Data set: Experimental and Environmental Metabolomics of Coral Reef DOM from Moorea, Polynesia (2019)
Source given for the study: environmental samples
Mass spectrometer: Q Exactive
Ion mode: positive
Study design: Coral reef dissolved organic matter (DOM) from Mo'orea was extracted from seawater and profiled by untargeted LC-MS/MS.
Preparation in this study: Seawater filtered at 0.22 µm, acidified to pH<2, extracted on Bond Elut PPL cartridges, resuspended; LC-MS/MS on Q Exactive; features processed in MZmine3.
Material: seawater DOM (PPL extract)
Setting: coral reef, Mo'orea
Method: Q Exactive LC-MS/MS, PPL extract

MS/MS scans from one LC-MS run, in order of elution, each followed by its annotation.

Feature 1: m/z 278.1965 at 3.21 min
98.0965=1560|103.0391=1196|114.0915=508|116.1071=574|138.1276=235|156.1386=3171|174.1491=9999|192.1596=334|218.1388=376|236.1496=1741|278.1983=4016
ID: The ion is C13H28NO5+. Class: Carboxylic acids and derivatives.
Annotated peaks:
98.0965: C6H12N+
103.0391: C4H7O3+
114.0915: C6H12NO+
116.1071: C6H14NO+
156.1386: C9H18NO+
174.1491: C9H20NO2+
236.1496: C10H22NO5+ loss of C3H6
278.1983: C13H28NO5+ precursor

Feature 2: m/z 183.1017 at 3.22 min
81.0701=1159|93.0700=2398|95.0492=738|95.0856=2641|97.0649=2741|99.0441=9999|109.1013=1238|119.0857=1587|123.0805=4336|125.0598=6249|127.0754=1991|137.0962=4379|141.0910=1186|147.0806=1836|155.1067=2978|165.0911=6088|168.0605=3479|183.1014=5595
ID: The ion is C10H15O3+.
Annotated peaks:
81.0701: C6H9+
93.0700: C7H9+ loss of C3H6O3
95.0492: C6H7O+ loss of C4H8O2
95.0856: C7H11+ loss of C3H4O3
97.0649: C6H9O+ loss of C4H6O2
99.0441: C5H7O2+ loss of C5H8O
109.1013: C8H13+ loss of C2H2O3
119.0857: C9H11+ loss of CH2O2 + H2O
123.0805: C8H11O+ loss of C2H4O2
125.0598: C7H9O2+ loss of C3H6O
127.0754: C7H11O2+ loss of C3H4O
137.0962: C9H13O+ loss of CH2O2
141.0910: C8H13O2+ loss of C2H2O
147.0806: C10H11O+ loss of 2 H2O
155.1067: C9H15O2+ loss of CO
165.0911: C10H13O2+ loss of H2O
183.1014: C10H15O3+ precursor

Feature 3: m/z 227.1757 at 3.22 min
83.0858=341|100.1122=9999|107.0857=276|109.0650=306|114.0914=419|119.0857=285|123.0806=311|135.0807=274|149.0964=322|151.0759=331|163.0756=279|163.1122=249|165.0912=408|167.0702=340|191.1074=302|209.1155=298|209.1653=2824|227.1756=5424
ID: The ion is C12H23N2O2+.
Annotated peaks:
100.1122: C6H14N+
114.0914: C6H12NO+
209.1653: C12H21N2O+ loss of H2O
227.1756: C12H23N2O2+ precursor

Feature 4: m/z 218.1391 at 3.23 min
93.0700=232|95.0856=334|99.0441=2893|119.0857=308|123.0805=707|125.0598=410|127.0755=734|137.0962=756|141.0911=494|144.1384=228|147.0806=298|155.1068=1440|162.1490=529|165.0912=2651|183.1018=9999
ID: The ion is C10H20NO4+.
Annotated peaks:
99.0441: C5H7O2+
123.0805: C8H11O+ loss of C2H9NO3
125.0598: C7H9O2+ loss of C3H11NO2
127.0755: C7H11O2+ loss of C3H9NO2
137.0962: C9H13O+ loss of CH7NO3
141.0911: C8H13O2+ loss of C2H7NO2
155.1068: C9H15O2+ loss of CH5NO2
162.1490: C8H20NO2+ loss of C2O2
165.0912: C10H13O2+ loss of 2 H2O + NH3
183.1018: C10H15O3+ loss of H2O + NH3

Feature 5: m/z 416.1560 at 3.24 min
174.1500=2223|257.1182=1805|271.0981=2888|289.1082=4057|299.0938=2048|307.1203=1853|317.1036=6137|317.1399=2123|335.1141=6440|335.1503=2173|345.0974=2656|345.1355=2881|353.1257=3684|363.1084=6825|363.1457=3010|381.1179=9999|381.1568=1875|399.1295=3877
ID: The ion is C18H26NO10+.
Annotated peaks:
174.1500: C9H20NO2+
257.1182: C16H17O3+
289.1082: C16H17O5+
345.0974: C18H17O7+ loss of H9NO3
363.1084: C18H19O8+ loss of 2 H2O + NH3
381.1179: C18H21O9+ loss of H2O + NH3
399.1295: C18H23O10+ loss of NH3

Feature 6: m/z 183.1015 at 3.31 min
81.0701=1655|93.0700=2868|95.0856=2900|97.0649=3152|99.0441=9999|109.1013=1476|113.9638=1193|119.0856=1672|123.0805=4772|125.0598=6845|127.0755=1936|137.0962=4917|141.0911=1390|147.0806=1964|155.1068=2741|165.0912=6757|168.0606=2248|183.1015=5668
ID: The ion is C10H15O3+.
Annotated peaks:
81.0701: C6H9+
93.0700: C7H9+ loss of C3H6O3
95.0856: C7H11+ loss of C3H4O3
97.0649: C6H9O+ loss of C4H6O2
99.0441: C5H7O2+ loss of C5H8O
109.1013: C8H13+ loss of C2H2O3
119.0856: C9H11+ loss of CH2O2 + H2O
123.0805: C8H11O+ loss of C2H4O2
125.0598: C7H9O2+ loss of C3H6O
127.0755: C7H11O2+ loss of C3H4O
137.0962: C9H13O+ loss of CH2O2
141.0911: C8H13O2+ loss of C2H2O
147.0806: C10H11O+ loss of 2 H2O
155.1068: C9H15O2+ loss of CO
165.0912: C10H13O2+ loss of H2O
183.1015: C10H15O3+ precursor

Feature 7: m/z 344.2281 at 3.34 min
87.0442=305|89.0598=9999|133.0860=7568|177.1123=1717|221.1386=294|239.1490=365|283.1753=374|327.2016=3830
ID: heptaethylene glycol, OCCOCCOCCOCCOCCOCCOCCO; C14H30O8, [M+NH4]+. No standard was run. Class: Organooxygen compounds.
Annotated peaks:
89.0598: C4H9O2+ from *CCOCCO
133.0860: C6H13O3+ from *CCOCCOCCO
177.1123: C8H17O4+ from *CCOCCOCCOCCO
327.2016: C14H31O8+ loss of NH3
Ranked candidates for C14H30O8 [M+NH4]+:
heptaethylene glycol, OCCOCCOCCOCCOCCOCCOCCO 96%
something else 4%

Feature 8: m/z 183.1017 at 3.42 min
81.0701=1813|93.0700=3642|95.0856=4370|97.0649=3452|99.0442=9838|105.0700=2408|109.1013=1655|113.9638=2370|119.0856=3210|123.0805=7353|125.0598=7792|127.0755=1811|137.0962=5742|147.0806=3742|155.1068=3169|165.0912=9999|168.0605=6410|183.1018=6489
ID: The ion is C10H15O3+.
Annotated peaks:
81.0701: C6H9+
93.0700: C7H9+ loss of C3H6O3
95.0856: C7H11+ loss of C3H4O3
97.0649: C6H9O+ loss of C4H6O2
99.0442: C5H7O2+ loss of C5H8O
105.0700: C8H9+ loss of C2H6O3
109.1013: C8H13+ loss of C2H2O3
119.0856: C9H11+ loss of CH2O2 + H2O
123.0805: C8H11O+ loss of C2H4O2
125.0598: C7H9O2+ loss of C3H6O
127.0755: C7H11O2+ loss of C3H4O
137.0962: C9H13O+ loss of CH2O2
147.0806: C10H11O+ loss of 2 H2O
155.1068: C9H15O2+ loss of CO
165.0912: C10H13O2+ loss of H2O
183.1018: C10H15O3+ precursor

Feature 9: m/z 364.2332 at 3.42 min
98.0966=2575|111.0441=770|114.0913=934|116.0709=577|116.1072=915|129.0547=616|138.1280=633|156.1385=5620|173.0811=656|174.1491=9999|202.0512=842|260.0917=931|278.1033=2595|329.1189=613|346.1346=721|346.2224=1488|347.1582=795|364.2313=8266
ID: The ion is C17H34NO7+.
Annotated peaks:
98.0966: C6H12N+
111.0441: C6H7O2+
114.0913: C6H12NO+
116.0709: C5H10NO2+
116.1072: C6H14NO+
129.0547: C6H9O3+
138.1280: C9H16N+
156.1385: C9H18NO+
173.0811: C8H13O4+
174.1491: C9H20NO2+
346.2224: C17H32NO6+ loss of H2O
364.2313: C17H34NO7+ precursor

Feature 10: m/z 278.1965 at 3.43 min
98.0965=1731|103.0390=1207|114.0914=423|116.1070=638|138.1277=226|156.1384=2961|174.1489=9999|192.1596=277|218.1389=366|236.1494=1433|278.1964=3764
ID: The ion is C13H28NO5+. Class: Carboxylic acids and derivatives.
Annotated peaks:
98.0965: C6H12N+
103.0390: C4H7O3+
114.0914: C6H12NO+
116.1070: C6H14NO+
156.1384: C9H18NO+
174.1489: C9H20NO2+
236.1494: C10H22NO5+ loss of C3H6
278.1964: C13H28NO5+ precursor

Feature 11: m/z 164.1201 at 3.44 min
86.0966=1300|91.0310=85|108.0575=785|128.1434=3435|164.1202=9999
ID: C8H19ClN+; most likely C8H18ClN as [M+H]+. No structure assigned. Class: Organonitrogen compounds.
Annotated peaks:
86.0966: C5H12N+ loss of C3H7Cl
108.0575: C4H11ClN+ loss of C4H8
128.1434: C8H18N+ loss of HCl
164.1202: C8H19ClN+ precursor
Ranked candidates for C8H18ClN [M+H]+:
N-butyl-3-chlorobutan-1-amine, CCCCNCCC(C)Cl 14%
N-butyl-2-chlorobutan-1-amine, CCCCNCC(Cl)CC 4%
something else 82%

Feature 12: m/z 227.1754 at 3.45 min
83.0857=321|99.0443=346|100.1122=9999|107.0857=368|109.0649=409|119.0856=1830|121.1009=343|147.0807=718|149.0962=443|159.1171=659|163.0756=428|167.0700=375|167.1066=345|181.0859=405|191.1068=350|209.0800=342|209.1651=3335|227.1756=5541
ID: Ion formula probably C12H23N2O2+.
Annotated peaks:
100.1122: C6H14N+
109.0649: C7H9O+
119.0856: C9H11+
149.0962: C10H13O+ loss of C2H10N2O
209.1651: C12H21N2O+ loss of H2O
227.1756: C12H23N2O2+ precursor

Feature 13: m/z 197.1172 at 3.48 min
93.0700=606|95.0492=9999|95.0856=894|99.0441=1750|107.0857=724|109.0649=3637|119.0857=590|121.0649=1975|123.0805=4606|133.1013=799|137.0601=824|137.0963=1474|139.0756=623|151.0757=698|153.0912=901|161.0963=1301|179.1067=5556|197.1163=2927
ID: The ion is C11H17O3+.
Annotated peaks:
93.0700: C7H9+
95.0492: C6H7O+
95.0856: C7H11+
99.0441: C5H7O2+ loss of C6H10O
107.0857: C8H11+ loss of C3H6O3
109.0649: C7H9O+ loss of C4H8O2
119.0857: C9H11+ loss of C2H6O3
121.0649: C8H9O+ loss of C3H8O2
123.0805: C8H11O+ loss of C3H6O2
133.1013: C10H13+ loss of CH2O2 + H2O
137.0601: C8H9O2+ loss of C3H8O
137.0963: C9H13O+ loss of C2H4O2
139.0756: C8H11O2+ loss of C3H6O
151.0757: C9H11O2+ loss of C2H6O
153.0912: C9H13O2+ loss of C2H4O
161.0963: C11H13O+ loss of 2 H2O
179.1067: C11H15O2+ loss of H2O
197.1163: C11H17O3+ precursor

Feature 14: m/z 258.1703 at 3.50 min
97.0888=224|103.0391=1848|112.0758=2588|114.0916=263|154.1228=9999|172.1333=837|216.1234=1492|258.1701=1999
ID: The ion is C13H24NO4+.
Annotated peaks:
103.0391: C4H7O3+
112.0758: C6H10NO+
154.1228: C9H16NO+
172.1333: C9H18NO2+ loss of C4H6O2
216.1234: C10H18NO4+ loss of C3H6
258.1701: C13H24NO4+ precursor

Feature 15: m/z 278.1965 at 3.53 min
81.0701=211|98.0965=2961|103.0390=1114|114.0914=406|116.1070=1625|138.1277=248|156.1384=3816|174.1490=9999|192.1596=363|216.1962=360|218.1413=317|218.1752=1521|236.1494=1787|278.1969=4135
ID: The ion is C13H28NO5+. Class: Carboxylic acids and derivatives.
Annotated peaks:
98.0965: C6H12N+
103.0390: C4H7O3+
114.0914: C6H12NO+
116.1070: C6H14NO+
156.1384: C9H18NO+
174.1490: C9H20NO2+
218.1752: C11H24NO3+ loss of C2H4O2
236.1494: C10H22NO5+ loss of C3H6
278.1969: C13H28NO5+ precursor

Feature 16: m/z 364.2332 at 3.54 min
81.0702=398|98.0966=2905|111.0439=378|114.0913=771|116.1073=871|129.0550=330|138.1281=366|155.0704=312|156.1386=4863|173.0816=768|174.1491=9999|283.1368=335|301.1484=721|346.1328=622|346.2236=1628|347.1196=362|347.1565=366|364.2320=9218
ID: The ion is C17H34NO7+.
Annotated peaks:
98.0966: C6H12N+
114.0913: C6H12NO+
116.1073: C6H14NO+
156.1386: C9H18NO+
173.0816: C8H13O4+
174.1491: C9H20NO2+
346.2236: C17H32NO6+ loss of H2O
364.2320: C17H34NO7+ precursor

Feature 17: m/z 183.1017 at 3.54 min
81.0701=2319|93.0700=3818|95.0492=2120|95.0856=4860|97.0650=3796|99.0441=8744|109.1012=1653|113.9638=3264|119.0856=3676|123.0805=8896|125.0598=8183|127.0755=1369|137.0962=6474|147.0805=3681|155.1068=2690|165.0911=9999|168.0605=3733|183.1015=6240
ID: The ion is C10H15O3+.
Annotated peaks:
81.0701: C6H9+
93.0700: C7H9+ loss of C3H6O3
95.0492: C6H7O+ loss of C4H8O2
95.0856: C7H11+ loss of C3H4O3
97.0650: C6H9O+ loss of C4H6O2
99.0441: C5H7O2+ loss of C5H8O
109.1012: C8H13+ loss of C2H2O3
119.0856: C9H11+ loss of CH2O2 + H2O
123.0805: C8H11O+ loss of C2H4O2
125.0598: C7H9O2+ loss of C3H6O
127.0755: C7H11O2+ loss of C3H4O
137.0962: C9H13O+ loss of CH2O2
147.0805: C10H11O+ loss of 2 H2O
155.1068: C9H15O2+ loss of CO
165.0911: C10H13O2+ loss of H2O
183.1015: C10H15O3+ precursor

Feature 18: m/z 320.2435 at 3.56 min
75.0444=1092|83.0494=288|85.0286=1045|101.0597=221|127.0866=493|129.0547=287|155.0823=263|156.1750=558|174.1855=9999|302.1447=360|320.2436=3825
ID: C16H34NO5+; most likely C16H33NO5 as [M+H]+. No structure assigned.
Annotated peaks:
75.0444: C3H7O2+
85.0286: C4H5O2+
156.1750: C10H22N+
174.1855: C10H24NO+
320.2436: C16H34NO5+ precursor

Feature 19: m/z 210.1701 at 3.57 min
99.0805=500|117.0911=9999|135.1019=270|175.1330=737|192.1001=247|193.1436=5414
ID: C9H24NO4+; most likely C9H20O4 as [M+NH4]+. No structure assigned. Class: Organooxygen compounds.
Annotated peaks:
99.0805: C6H11O+
117.0911: C6H13O2+ loss of C3H11NO2
175.1330: C9H19O3+ loss of H2O + NH3
193.1436: C9H21O4+ loss of NH3
Ranked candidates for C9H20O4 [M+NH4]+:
1-[2-(2-hydroxypropoxy)propoxy]propan-2-ol, CC(O)COCC(C)OCC(C)O 12%
3-[3-(3-hydroxypropoxy)propoxy]propan-1-ol, OCCCOCCCOCCCO 8%
something else 80%

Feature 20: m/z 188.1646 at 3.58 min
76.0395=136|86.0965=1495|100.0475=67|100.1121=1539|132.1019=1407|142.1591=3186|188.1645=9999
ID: C10H22NO2+; most likely C10H21NO2 as [M+H]+. No structure assigned. Class: Carboxylic acids and derivatives.
Annotated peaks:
76.0395: C2H6NO2+
86.0965: C5H12N+
100.1121: C6H14N+ loss of C4H8O2
132.1019: C6H14NO2+ loss of C4H8
142.1591: C9H20N+ loss of CH2O2
188.1645: C10H22NO2+ precursor
Ranked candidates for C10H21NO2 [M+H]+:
2-(dibutylamino)acetic acid, CCCCN(CCCC)CC(=O)O 36%
something else 64%

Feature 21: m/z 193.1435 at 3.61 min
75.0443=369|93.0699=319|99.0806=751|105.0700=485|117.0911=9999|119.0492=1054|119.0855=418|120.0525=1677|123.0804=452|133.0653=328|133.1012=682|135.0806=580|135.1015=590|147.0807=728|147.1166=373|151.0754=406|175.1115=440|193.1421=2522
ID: C9H21O4+; most likely C9H20O4 as [M+H]+. No structure assigned.
Annotated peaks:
99.0806: C6H11O+ loss of C3H10O3
105.0700: C8H9+ loss of CH12O4
117.0911: C6H13O2+ loss of C3H8O2
123.0804: C8H11O+ loss of CH10O3
135.1015: C6H15O3+ loss of C3H6O
193.1421: C9H21O4+ precursor
Ranked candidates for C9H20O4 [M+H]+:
3-[3-(3-hydroxypropoxy)propoxy]propan-1-ol, OCCCOCCCOCCCO 6%
1-[2-(2-hydroxypropoxy)propoxy]propan-2-ol, CC(O)COCC(C)OCC(C)O 6%
2-[2-(2-hydroxypropoxy)propoxy]propan-1-ol, CC(O)COC(C)COC(C)CO 4%
2-[1-(2-hydroxypropoxy)propan-2-yloxy]propan-1-ol, CC(O)COCC(C)OC(C)CO 4%
something else 80%

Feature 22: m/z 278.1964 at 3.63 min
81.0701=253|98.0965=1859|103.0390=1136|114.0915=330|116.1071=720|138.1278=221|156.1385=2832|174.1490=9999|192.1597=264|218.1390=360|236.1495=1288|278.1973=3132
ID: The ion is C13H28NO5+. Class: Carboxylic acids and derivatives.
Annotated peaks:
98.0965: C6H12N+
103.0390: C4H7O3+
116.1071: C6H14NO+
156.1385: C9H18NO+
174.1490: C9H20NO2+
236.1495: C10H22NO5+ loss of C3H6
278.1973: C13H28NO5+ precursor

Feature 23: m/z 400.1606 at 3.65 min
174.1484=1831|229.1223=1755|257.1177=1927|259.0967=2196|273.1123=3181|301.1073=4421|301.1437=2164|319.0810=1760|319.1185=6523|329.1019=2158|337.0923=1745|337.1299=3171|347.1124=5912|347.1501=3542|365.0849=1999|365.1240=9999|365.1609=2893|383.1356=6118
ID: C18H26NO9+; most likely C18H22O9 as [M+NH4]+. No structure assigned.
Annotated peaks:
174.1484: C9H20NO2+
229.1223: C15H17O2+
257.1177: C16H17O3+
259.0967: C15H15O4+
273.1123: C16H17O4+
301.1073: C17H17O5+ loss of CH9NO4
319.0810: C16H15O7+ loss of C2H11NO2
319.1185: C17H19O6+ loss of CH7NO3
329.1019: C18H17O6+ loss of H9NO3
337.0923: C16H17O8+ loss of C2H9NO
347.1124: C18H19O7+ loss of 2 H2O + NH3
365.1240: C18H21O8+ loss of H2O + NH3

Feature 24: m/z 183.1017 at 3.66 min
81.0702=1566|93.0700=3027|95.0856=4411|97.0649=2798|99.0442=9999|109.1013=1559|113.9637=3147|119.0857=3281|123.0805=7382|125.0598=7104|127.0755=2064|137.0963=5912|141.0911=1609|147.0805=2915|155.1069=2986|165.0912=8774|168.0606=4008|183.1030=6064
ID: The ion is C10H15O3+.
Annotated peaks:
81.0702: C6H9+
93.0700: C7H9+ loss of C3H6O3
95.0856: C7H11+ loss of C3H4O3
97.0649: C6H9O+ loss of C4H6O2
99.0442: C5H7O2+ loss of C5H8O
109.1013: C8H13+ loss of C2H2O3
119.0857: C9H11+ loss of CH2O2 + H2O
123.0805: C8H11O+ loss of C2H4O2
125.0598: C7H9O2+ loss of C3H6O
127.0755: C7H11O2+ loss of C3H4O
137.0963: C9H13O+ loss of CH2O2
141.0911: C8H13O2+ loss of C2H2O
147.0805: C10H11O+ loss of 2 H2O
155.1069: C9H15O2+ loss of CO
165.0912: C10H13O2+ loss of H2O
183.1030: C10H15O3+ precursor

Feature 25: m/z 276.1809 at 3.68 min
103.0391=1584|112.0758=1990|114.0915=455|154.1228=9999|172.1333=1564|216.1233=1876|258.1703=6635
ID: Ion formula probably C13H26NO5+.
Annotated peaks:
103.0391: C4H7O3+
112.0758: C6H10NO+
114.0915: C6H12NO+
154.1228: C9H16NO+
172.1333: C9H18NO2+
216.1233: C10H18NO4+ loss of C3H8O
258.1703: C13H24NO4+ loss of H2O

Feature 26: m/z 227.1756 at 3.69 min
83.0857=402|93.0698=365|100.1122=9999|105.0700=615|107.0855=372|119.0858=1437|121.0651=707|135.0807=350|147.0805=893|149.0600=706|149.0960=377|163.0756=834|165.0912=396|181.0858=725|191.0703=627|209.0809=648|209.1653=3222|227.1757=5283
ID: The ion is C12H23N2O2+.
Annotated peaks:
83.0857: C6H11+
100.1122: C6H14N+
105.0700: C8H9+
119.0858: C9H11+
121.0651: C8H9O+
209.1653: C12H21N2O+ loss of H2O
227.1757: C12H23N2O2+ precursor

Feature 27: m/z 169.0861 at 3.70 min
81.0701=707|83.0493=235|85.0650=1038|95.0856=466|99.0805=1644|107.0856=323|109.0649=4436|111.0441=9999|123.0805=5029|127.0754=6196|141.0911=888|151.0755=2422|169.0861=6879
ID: The ion is C9H13O3+.
Annotated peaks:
81.0701: C6H9+ loss of C3H4O3
85.0650: C5H9O+ loss of C4H4O2
95.0856: C7H11+ loss of C2H2O3
99.0805: C6H11O+ loss of C3H2O2
109.0649: C7H9O+ loss of C2H4O2
111.0441: C6H7O2+ loss of C3H6O
123.0805: C8H11O+ loss of CH2O2
127.0754: C7H11O2+ loss of C2H2O
141.0911: C8H13O2+ loss of CO
151.0755: C9H11O2+ loss of H2O
169.0861: C9H13O3+ precursor
Ranked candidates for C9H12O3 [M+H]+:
3-methyl-2-(3-oxobutyl)-2H-furan-5-one, CC(=O)CCC1OC(=O)C=C1C 18%
Epoxyoxophorone, CC1(C)CC(=O)C2OC2(C)C1=O 4%
2-(3-oxobutyl)cyclopentane-1,3-dione, CC(=O)CCC1C(=O)CCC1=O 3%
CC(=O)CCC1=C(C)COC1=O (in silico) 3%
something else 72%

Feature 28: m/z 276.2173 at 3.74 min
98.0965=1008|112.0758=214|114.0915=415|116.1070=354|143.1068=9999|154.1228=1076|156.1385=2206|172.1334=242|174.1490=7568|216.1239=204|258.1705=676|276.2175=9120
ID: Ion formula probably C14H30NO4+.
Annotated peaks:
98.0965: C6H12N+
114.0915: C6H12NO+
143.1068: C8H15O2+
156.1385: C9H18NO+
174.1490: C9H20NO2+
276.2175: C14H30NO4+ precursor

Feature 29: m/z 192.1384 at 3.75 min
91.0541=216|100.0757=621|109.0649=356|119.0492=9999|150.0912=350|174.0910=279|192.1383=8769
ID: The ion is C12H18NO+.
Annotated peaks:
100.0757: C5H10NO+ loss of C7H8
119.0492: C8H7O+ loss of C4H11N
192.1383: C12H18NO+ precursor
